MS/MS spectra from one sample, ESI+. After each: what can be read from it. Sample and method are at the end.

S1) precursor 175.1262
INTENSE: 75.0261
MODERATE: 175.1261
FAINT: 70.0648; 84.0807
Likely formula C8H18N2S ([M+H]+, ion C8H19N2S+). Estimated probability 0.93. Observed at 191 s.
Peaks:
  175.1261: C8H19N2S+ (precursor)
  75.0261: C3H7S+ (loss of C5H12N2)

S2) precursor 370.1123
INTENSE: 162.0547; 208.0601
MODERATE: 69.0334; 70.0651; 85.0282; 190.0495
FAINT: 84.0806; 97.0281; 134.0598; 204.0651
The ion is C16H20NO9+. Estimated probability 1.00. Observed at 192 s.
Peaks:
  208.0601: C10H10NO4+ (loss of C6H10O5)
  190.0495: C10H8NO3+ (loss of C6H12O6)
  162.0547: C9H8NO2+
  97.0281: C5H5O2+
  85.0282: C4H5O2+
  84.0806: C5H10N+
  70.0651: C4H8N+
  69.0334: C4H5O+

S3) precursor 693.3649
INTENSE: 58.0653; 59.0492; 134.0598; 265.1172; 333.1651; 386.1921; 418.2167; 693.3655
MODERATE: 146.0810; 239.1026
Level 4: C39H45FN8O3 | [M+H]+. Observed at 193 s.
Peaks:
  693.3655: C39H46FN8O3+ (precursor)
  239.1026: C12H11N6+
  146.0810: C6H12NO3+
  134.0598: C8H8NO+
  59.0492: C3H7O+
  58.0653: C3H8N+

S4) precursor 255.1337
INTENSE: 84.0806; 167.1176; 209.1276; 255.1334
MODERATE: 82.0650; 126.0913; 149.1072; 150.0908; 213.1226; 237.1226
The ion is C12H19N2O4+. Estimated probability 1.00. Observed at 193 s.
Peaks:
  255.1334: C12H19N2O4+ (precursor)
  237.1226: C12H17N2O3+ (loss of H2O)
  213.1226: C10H17N2O3+ (loss of C2H2O)
  209.1276: C11H17N2O2+ (loss of CH2O2)
  167.1176: C9H15N2O+ (loss of C3H4O3)
  150.0908: C9H12NO+ (loss of C3H7NO3)
  149.1072: C9H13N2+ (loss of C3H6O4)
  126.0913: C7H12NO+ (loss of C5H7NO3)
  84.0806: C5H10N+ (loss of C7H9NO4)
  82.0650: C5H8N+ (loss of C7H11NO4)

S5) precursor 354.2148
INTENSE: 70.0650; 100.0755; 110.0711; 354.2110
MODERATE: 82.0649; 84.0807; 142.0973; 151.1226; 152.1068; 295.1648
Likely formula C16H27N5O4 ([M+H]+, ion C16H28N5O4+). Estimated probability 0.93. Observed at 197 s.
Peaks:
  354.2110: C16H28N5O4+ (precursor)
  295.1648: C15H23N2O4+ (loss of CH5N3)
  152.1068: C9H14NO+
  151.1226: C9H15N2+
  142.0973: C6H12N3O+
  110.0711: C5H8N3+
  100.0755: C5H10NO+
  84.0807: C5H10N+
  82.0649: C5H8N+
  70.0650: C4H8N+

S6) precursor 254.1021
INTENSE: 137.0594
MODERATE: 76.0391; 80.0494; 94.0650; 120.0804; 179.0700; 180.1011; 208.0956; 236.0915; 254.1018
Likely formula C12H15NO5 ([M+H]+, ion C12H16NO5+). Estimated probability 0.95. Observed at 214 s.
Peaks:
  254.1018: C12H16NO5+ (precursor)
  236.0915: C12H14NO4+ (loss of H2O)
  208.0956: C11H14NO3+ (loss of CH2O2)
  180.1011: C10H14NO2+ (loss of C2H2O3)
  179.0700: C10H11O3+ (loss of C2H5NO2)
  137.0594: C8H9O2+ (loss of C4H7NO3)
  120.0804: C8H10N+ (loss of C4H6O5)
  94.0650: C6H8N+ (loss of C6H8O5)
  80.0494: C5H6N+ (loss of C7H10O5)
  76.0391: C2H6NO2+ (loss of C10H10O3)
Structure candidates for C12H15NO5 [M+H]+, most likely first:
  2-[3-(4-hydroxy-3-methoxyphenyl)propanoylamino]acetic acid, COc1cc(CCC(=O)NCC(=O)O)ccc1O (in silico) 0.17
  Dihydroferuloylglycine, COc1cc(CCC(=O)OC(=O)CN)ccc1O 0.05
  not listed 0.78

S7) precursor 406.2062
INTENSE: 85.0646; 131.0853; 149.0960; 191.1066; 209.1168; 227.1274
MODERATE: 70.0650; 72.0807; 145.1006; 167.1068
The ion is C18H32NO9+. Class: Fatty Acyls. Estimated probability 1.00. Observed at 223 s.
Peaks:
  227.1274: C12H19O4+ (loss of C6H13NO5)
  209.1168: C12H17O3+ (loss of C6H15NO6)
  191.1066: C12H15O2+
  167.1068: C10H15O2+
  149.0960: C10H13O+
  145.1006: C11H13+
  131.0853: C10H11+
  85.0646: C5H9O+

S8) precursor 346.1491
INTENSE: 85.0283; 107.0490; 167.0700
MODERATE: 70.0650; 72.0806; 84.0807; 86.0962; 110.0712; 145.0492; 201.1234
The ion is C15H24NO8+. Estimated probability 0.99. Observed at 225 s.
Peaks:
  167.0700: C9H11O3+ (loss of C6H13NO5)
  145.0492: C6H9O4+
  107.0490: C7H7O+
  85.0283: C4H5O2+

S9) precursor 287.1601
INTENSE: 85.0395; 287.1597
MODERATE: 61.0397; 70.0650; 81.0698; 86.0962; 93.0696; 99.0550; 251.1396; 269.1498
Best ion formula, uncertain: C13H23N2O5+. Estimated probability 0.72. Observed at 228 s.
Peaks:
  287.1597: C13H23N2O5+ (precursor)
  269.1498: C13H21N2O4+ (loss of H2O)
  251.1396: C13H19N2O3+ (loss of 2 H2O)
  99.0550: C4H7N2O+ (loss of C9H16O4)
  93.0696: C7H9+ (loss of C6H14N2O5)
  86.0962: C5H12N+
  85.0395: C3H5N2O+
  81.0698: C6H9+
  70.0650: C4H8N+

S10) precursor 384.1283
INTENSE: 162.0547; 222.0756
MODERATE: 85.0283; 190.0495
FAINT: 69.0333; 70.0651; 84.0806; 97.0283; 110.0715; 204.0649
Best ion formula, uncertain: C17H22NO9+. Estimated probability 0.79. Observed at 228 s.
Peaks:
  222.0756: C11H12NO4+ (loss of C6H10O5)
  190.0495: C10H8NO3+ (loss of C7H14O6)
  162.0547: C9H8NO2+
  85.0283: C4H5O2+
  70.0651: C4H8N+
  69.0333: C4H5O+

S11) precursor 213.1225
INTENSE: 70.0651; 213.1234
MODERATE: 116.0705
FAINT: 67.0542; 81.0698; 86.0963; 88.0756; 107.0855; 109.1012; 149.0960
The ion is C10H17N2O3+. Class: Carboxylic acids and derivatives. Estimated probability 1.00. Observed at 231 s.
Peaks:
  213.1234: C10H17N2O3+ (precursor)
  116.0705: C5H10NO2+ (loss of C5H7NO)
  70.0651: C4H8N+ (loss of C6H9NO3)

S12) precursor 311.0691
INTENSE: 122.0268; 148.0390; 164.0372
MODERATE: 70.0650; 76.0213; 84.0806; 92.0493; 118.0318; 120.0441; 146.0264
Likely formula C13H14N2O5S ([M+H]+, ion C13H15N2O5S+). Estimated probability 0.94. Observed at 244 s.
Peaks:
  164.0372: C5H10NO3S+ (loss of C8H5NO2)
  148.0390: C8H6NO2+ (loss of C5H9NO3S)
  146.0264: C5H8NO2S+ (loss of C8H7NO3)
  122.0268: C3H8NO2S+ (loss of C10H7NO3)
  120.0441: C7H6NO+ (loss of C6H9NO4S)
  118.0318: C4H8NOS+ (loss of C9H7NO4)
  92.0493: C6H6N+
  84.0806: C5H10N+
  76.0213: C2H6NS+
  70.0650: C4H8N+

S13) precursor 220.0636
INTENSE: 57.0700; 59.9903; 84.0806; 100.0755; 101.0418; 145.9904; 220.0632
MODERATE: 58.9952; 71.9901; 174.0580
Likely formula C8H13NO4S ([M+H]+, ion C8H14NO4S+). Estimated probability 0.98. Observed at 266 s.
Peaks:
  220.0632: C8H14NO4S+ (precursor)
  174.0580: C7H12NO2S+ (loss of CH2O2)
  145.9904: C4H4NO3S+ (loss of C4H10O)
  101.0418: C5H9S+ (loss of C3H5NO4)
  100.0755: C5H10NO+ (loss of C3H4O3S)
  84.0806: C5H10N+ (loss of C3H4O4S)
  71.9901: C2H2NS+ (loss of C6H12O4)
  59.9903: CH2NS+ (loss of C7H12O4)
  58.9952: C2H3S+ (loss of C6H11NO4)
  57.0700: C4H9+ (loss of C4H5NO4S)

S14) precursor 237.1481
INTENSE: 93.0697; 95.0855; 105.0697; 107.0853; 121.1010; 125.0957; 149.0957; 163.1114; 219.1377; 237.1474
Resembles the [M+H-2H2O]+ spectrum of FA 18:2;O3 (m/z 293.2111); the precursor differs by -C4H8. Ion formula C14H21O3+. The scaffold is a hypothesis. Observed at 272 s.
Peaks:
  237.1474: C14H21O3+ (precursor)
  219.1377: C14H19O2+ (loss of H2O)
  163.1114: C11H15O+ (loss of C3H6O2)
  149.0957: C10H13O+ (loss of C4H8O2)
  125.0957: C8H13O+ (loss of C6H8O2)
  121.1010: C9H13+ (loss of C5H8O3)
  107.0853: C8H11+ (loss of C6H10O3)
  105.0697: C8H9+ (loss of C6H12O3)
  95.0855: C7H11+ (loss of C7H10O3)
  93.0697: C7H9+ (loss of C7H12O3)

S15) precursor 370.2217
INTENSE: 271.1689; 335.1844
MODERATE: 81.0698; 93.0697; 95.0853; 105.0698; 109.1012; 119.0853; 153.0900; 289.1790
Best ion formula, uncertain: C19H32NO6+. Estimated probability 0.72. Observed at 274 s.
Peaks:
  335.1844: C19H27O5+ (loss of H2O + NH3)
  289.1790: C18H25O3+ (loss of CH7NO3)
  271.1689: C18H23O2+ (loss of CH9NO4)
  153.0900: C9H13O2+
  119.0853: C9H11+
  109.1012: C8H13+
  105.0698: C8H9+
  95.0853: C7H11+
  93.0697: C7H9+
  81.0698: C6H9+

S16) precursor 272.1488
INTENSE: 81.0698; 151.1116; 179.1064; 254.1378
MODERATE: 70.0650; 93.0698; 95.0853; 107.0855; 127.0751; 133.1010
Likely formula C13H21NO5 ([M+H]+, ion C13H22NO5+). Estimated probability 0.85. Observed at 276 s.
Peaks:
  254.1378: C13H20NO4+ (loss of H2O)
  179.1064: C11H15O2+ (loss of C2H7NO3)
  151.1116: C10H15O+ (loss of C3H7NO4)
  133.1010: C10H13+ (loss of C3H9NO5)
  127.0751: C7H11O2+ (loss of C6H11NO3)
  107.0855: C8H11+ (loss of C5H11NO5)
  95.0853: C7H11+ (loss of C6H11NO5)
  93.0698: C7H9+ (loss of C6H13NO5)
  81.0698: C6H9+ (loss of C7H13NO5)
  70.0650: C4H8N+

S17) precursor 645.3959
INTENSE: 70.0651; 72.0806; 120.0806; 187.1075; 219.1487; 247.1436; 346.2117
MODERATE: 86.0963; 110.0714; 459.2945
Likely formula C33H52N6O7 ([M+H]+, ion C33H53N6O7+). Class: Polypeptides. Estimated probability 0.99. Observed at 276 s.
Peaks:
  459.2945: C25H39N4O4+ (loss of C8H14N2O3)
  346.2117: C19H28N3O3+
  247.1436: C14H19N2O2+
  219.1487: C13H19N2O+
  187.1075: C8H15N2O3+
  120.0806: C8H10N+
  110.0714: C5H8N3+
  86.0963: C5H12N+
  72.0806: C4H10N+
  70.0651: C4H8N+

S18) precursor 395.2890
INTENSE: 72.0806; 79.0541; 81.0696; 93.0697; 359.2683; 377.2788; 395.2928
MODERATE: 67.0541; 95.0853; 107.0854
No annotation. Observed at 277 s.

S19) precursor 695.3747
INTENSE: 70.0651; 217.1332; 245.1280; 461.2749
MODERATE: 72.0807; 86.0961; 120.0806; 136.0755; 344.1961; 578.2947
Likely formula C36H50N6O8 ([M+H]+, ion C36H51N6O8+). Estimated probability 0.99. Observed at 278 s.
Peaks:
  578.2947: C31H40N5O6+ (loss of C5H11NO2)
  461.2749: C24H37N4O5+
  344.1961: C19H26N3O3+
  245.1280: C14H17N2O2+
  217.1332: C13H17N2O+
  136.0755: C8H10NO+
  120.0806: C8H10N+
  86.0961: C5H12N+
  72.0807: C4H10N+
  70.0651: C4H8N+
Structure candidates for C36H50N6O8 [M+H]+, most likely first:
  CC(NC(=O)C(N)Cc1ccc(O)cc1)C(=O)N1CCCC1C(=O)NC(Cc1ccccc1)C(=O)NC(C(=O)NC(C(=O)O)C(C)C)C(C)C (in silico) 0.23
  not listed 0.77

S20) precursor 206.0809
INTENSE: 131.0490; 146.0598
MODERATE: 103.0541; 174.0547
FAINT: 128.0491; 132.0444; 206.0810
The ion is C11H12NO3+. Estimated probability 1.00. Observed at 281 s.
Peaks:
  206.0810: C11H12NO3+ (precursor)
  174.0547: C10H8NO2+ (loss of CH4O)
  146.0598: C9H8NO+ (loss of C2H4O2)
  131.0490: C9H7O+ (loss of C2H5NO2)
  103.0541: C8H7+ (loss of C3H5NO3)
Structure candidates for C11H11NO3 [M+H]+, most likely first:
  N-Cinnamoylglycine, O=C(O)CNC(=O)C=Cc1ccccc1 0.10
  not listed 0.90

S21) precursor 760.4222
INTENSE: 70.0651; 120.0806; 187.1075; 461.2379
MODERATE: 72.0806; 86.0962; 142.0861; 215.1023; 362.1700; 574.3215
Likely formula C37H57N7O10 ([M+H]+, ion C37H58N7O10+). Estimated probability 0.97. Observed at 282 s.
Peaks:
  574.3215: C29H44N5O7+ (loss of C8H14N2O3)
  215.1023: C9H15N2O4+
  187.1075: C8H15N2O3+
  142.0861: C7H12NO2+
  120.0806: C8H10N+
  86.0962: C5H12N+
  72.0806: C4H10N+
  70.0651: C4H8N+

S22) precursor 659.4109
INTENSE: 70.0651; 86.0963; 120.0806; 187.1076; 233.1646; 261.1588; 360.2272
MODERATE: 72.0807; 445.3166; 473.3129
Likely formula C34H54N6O7 ([M+H]+, ion C34H55N6O7+). Estimated probability 0.97. Observed at 283 s.
Peaks:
  360.2272: C20H30N3O3+
  261.1588: C15H21N2O2+
  233.1646: C14H21N2O+
  187.1076: C8H15N2O3+
  120.0806: C8H10N+
  86.0963: C5H12N+
  72.0807: C4H10N+
  70.0651: C4H8N+

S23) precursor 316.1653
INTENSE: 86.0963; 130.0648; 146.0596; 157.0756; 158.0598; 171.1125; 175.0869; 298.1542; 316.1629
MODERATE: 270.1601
[M+H]+ of C17H21N3O3; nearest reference CC(C)CC1NC(=O)C2CC3(O)c4ccccc4NC3N2C1=O, or a close isomer. Observed at 283 s.
Peaks:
  316.1629: C17H22N3O3+ (precursor)
  298.1542: C17H20N3O2+ (loss of H2O)
  270.1601: C16H20N3O+ (loss of CH2O2)
  175.0869: C10H11N2O+ (loss of C7H11NO2)
  171.1125: C8H15N2O2+ (loss of C9H7NO)
  158.0598: C10H8NO+ (loss of C7H14N2O2)
  157.0756: C10H9N2+ (loss of C7H13NO3)
  146.0596: C9H8NO+ (loss of C8H14N2O2)
  130.0648: C9H8N+ (loss of C8H14N2O3)
  86.0963: C5H12N+

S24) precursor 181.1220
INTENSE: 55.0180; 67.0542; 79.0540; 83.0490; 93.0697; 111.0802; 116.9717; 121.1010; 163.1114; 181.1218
The ion is C11H17O2+. Estimated probability 1.00. Observed at 284 s.
Peaks:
  181.1218: C11H17O2+ (precursor)
  163.1114: C11H15O+ (loss of H2O)
  121.1010: C9H13+ (loss of C2H4O2)
  111.0802: C7H11O+ (loss of C4H6O)
  93.0697: C7H9+ (loss of C4H8O2)
  83.0490: C5H7O+ (loss of C6H10O)
  79.0540: C6H7+ (loss of C5H10O2)
  67.0542: C5H7+ (loss of C6H10O2)
  55.0180: C3H3O+ (loss of C8H14O)

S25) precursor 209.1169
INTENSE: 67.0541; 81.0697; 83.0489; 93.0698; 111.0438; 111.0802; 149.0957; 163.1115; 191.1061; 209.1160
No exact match. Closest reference: 5-(6-Methyl-6-hydroxyheptyl)furan-2(5H)-one, CC(C)(O)CCCCCC1C=CC(=O)O1 ([M+H-H2O]+ 195.1380), shifted by +13.9793 (+O -H2). That gives C12H17O3+. The scaffold is a hypothesis. Observed at 285 s.
Peaks:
  209.1160: C12H17O3+ (precursor)
  191.1061: C12H15O2+ (loss of H2O)
  163.1115: C11H15O+ (loss of CH2O2)
  149.0957: C10H13O+ (loss of C2H4O2)
  111.0802: C7H11O+ (loss of C5H6O2)
  111.0438: C6H7O2+ (loss of C6H10O)
  93.0698: C7H9+ (loss of C5H8O3)
  83.0489: C5H7O+ (loss of C7H10O2)
  81.0697: C6H9+ (loss of C6H8O3)
  67.0541: C5H7+ (loss of C7H10O3)

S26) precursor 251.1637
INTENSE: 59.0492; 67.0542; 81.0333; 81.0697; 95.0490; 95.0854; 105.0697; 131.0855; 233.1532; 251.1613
Unknown. Observed at 285 s.

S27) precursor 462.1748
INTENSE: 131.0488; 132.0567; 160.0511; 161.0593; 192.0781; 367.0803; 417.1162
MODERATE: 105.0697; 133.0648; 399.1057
Likely formula C23H24O9 ([M+NH4]+, ion C23H28NO9+). Estimated probability 0.91. Observed at 297 s.
Peaks:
  417.1162: C21H21O9+ (loss of C2H7N)
  399.1057: C21H19O8+ (loss of C2H9NO)
  367.0803: C20H15O7+ (loss of C3H13NO2)
  192.0781: C11H12O3+•
  161.0593: C10H9O2+
  160.0511: C10H8O2+•
  133.0648: C9H9O+
  132.0567: C9H8O+•
  131.0488: C9H7O+
  105.0697: C8H9+

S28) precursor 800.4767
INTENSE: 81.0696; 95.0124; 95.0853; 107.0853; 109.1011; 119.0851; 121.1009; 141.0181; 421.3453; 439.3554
The ion is C41H70NO14+. Estimated probability 1.00. Observed at 297 s.
Peaks:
  439.3554: C30H47O2+
  421.3453: C30H45O+
  141.0181: C6H5O4+
  121.1009: C9H13+
  119.0851: C9H11+
  109.1011: C8H13+
  107.0853: C8H11+
  95.0853: C7H11+
  95.0124: C5H3O2+
  81.0696: C6H9+

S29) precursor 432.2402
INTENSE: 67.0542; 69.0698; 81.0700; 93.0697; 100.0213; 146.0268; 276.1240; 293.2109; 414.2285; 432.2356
Unknown. Observed at 313 s.

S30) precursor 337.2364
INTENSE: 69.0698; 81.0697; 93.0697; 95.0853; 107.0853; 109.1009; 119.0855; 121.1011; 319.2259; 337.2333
Level 3: C20H34O5 | [M+H-H2O]+ | alprostadil or isomer | CCCCCC(O)C=CC1C(O)CC(=O)C1CCCCCCC(=O)O. Observed at 322 s.
Peaks:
  337.2333: C20H33O4+ (precursor)
  319.2259: C20H31O3+ (loss of H2O)
  121.1011: C9H13+
  119.0855: C9H11+
  109.1009: C8H13+
  107.0853: C8H11+
  95.0853: C7H11+
  93.0697: C7H9+
  81.0697: C6H9+
  69.0698: C5H9+

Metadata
Species: Mus musculus
Acquired on: Q Exactive
Preparation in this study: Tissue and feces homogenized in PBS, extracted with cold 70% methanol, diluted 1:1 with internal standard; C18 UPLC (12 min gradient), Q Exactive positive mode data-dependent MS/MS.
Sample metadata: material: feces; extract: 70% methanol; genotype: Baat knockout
Study: BAAT knockout mouse metabolome
MassIVE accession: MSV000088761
